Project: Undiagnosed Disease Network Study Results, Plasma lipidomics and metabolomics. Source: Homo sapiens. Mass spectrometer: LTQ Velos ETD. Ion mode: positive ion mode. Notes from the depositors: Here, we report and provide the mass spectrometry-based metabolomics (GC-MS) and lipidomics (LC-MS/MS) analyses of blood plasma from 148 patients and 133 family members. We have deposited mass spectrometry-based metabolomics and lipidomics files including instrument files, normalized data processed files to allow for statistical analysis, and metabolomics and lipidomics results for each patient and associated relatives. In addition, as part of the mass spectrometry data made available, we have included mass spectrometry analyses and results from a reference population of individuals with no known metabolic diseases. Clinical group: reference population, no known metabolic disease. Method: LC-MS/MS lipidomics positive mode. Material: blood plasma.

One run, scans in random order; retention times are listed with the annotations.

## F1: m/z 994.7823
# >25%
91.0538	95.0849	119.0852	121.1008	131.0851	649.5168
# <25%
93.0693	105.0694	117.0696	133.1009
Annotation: Level 3: TG 62:13 | C65H100O6 | [M+NH4]+. Retention 26.64 min.
Annotated peaks: 649.5168 C43H69O4+; 133.1009 C10H13+; 131.0851 C10H11+; 121.1008 C9H13+; 119.0852 C9H11+; 117.0696 C9H9+; 105.0694 C8H9+; 95.0849 C7H11+; 93.0693 C7H9+; 91.0538 C7H7+

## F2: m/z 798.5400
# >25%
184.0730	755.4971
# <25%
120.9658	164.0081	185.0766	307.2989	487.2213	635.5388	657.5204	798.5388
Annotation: Ion formula C45H78NNaO7P+; adduct and structure open. Class: Glycerophospholipids. Retention 21.62 min.
Annotated peaks: 798.5388 C45H78NNaO7P+ precursor; 755.4971 C43H73NaO7P+; 487.2213 C25H37NaO6P+; 164.0081 C2H8NNaO4P+

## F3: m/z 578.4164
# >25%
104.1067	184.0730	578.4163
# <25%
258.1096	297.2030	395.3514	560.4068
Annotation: LPC 22:1, C30H60NO7P, [M+H]+; lysophosphatidylcholine by its class-specific fragments. Double-bond position and branching are not determined. Retention 11.28 min.
Annotated peaks: 578.4163 C30H61NO7P+ precursor; 560.4068 C30H59NO6P+; 184.0730 C5H15NO4P+; 104.1067 C5H14NO+

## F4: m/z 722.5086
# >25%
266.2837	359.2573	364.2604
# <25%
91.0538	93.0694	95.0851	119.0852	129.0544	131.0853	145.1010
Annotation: Ion formula C41H73NO7P+; adduct and structure open. Class: Glycerophospholipids. Retention 18.97 min.
Annotated peaks: 364.2604 C18H39NO4P+; 359.2573 C23H35O3+; 266.2837 C18H36N+; 145.1010 C11H13+; 131.0853 C10H11+; 129.0544 C6H9O3+; 119.0852 C9H11+; 95.0851 C7H11+; 93.0694 C7H9+; 91.0538 C7H7+

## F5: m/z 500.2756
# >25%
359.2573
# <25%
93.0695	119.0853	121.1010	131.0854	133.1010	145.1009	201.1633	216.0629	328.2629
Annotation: Fragments are those of a lysophosphatidylethanolamine. Mass fits LPE 20:5, C25H42NO7P, as [M+H]+. The chain is known only by its carbons and double bonds. Retention 6.24 min.
Annotated peaks: 359.2573 C23H35O3+; 328.2629 C22H34NO+; 216.0629 C5H15NO6P+; 201.1633 C15H21+; 145.1009 C11H13+; 133.1010 C10H13+; 131.0854 C10H11+; 121.1010 C9H13+; 119.0853 C9H11+; 93.0695 C7H9+

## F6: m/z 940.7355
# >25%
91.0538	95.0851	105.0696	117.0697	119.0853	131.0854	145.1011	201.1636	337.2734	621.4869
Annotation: TG 58:12, C61H94O6, [M+NH4]+ (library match). Compound class: triacylglycerol. Retention 25.67 min.
Annotated peaks: 621.4869 C41H65O4+; 337.2734 C21H37O3+; 201.1636 C15H21+; 145.1011 C11H13+; 131.0854 C10H11+; 119.0853 C9H11+; 117.0697 C9H9+; 105.0696 C8H9+; 95.0851 C7H11+; 91.0538 C7H7+

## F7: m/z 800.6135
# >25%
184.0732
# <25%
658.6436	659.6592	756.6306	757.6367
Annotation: Ion formula C45H87NO8P+; adduct and structure open. Class: Glycerophospholipids. Retention 21.69 min.
Annotated peaks: 184.0732 C5H15NO4P+

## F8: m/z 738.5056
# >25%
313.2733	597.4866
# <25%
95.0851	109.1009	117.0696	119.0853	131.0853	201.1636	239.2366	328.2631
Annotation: Ion formula C41H73NO8P+; adduct and structure open. Class: Glycerophospholipids. Retention 17.94 min.
Annotated peaks: 597.4866 C39H65O4+; 328.2631 C22H34NO+; 313.2733 C19H37O3+; 239.2366 C16H31O+; 201.1636 C15H21+; 131.0853 C10H11+; 119.0853 C9H11+; 117.0696 C9H9+; 109.1009 C8H13+; 95.0851 C7H11+
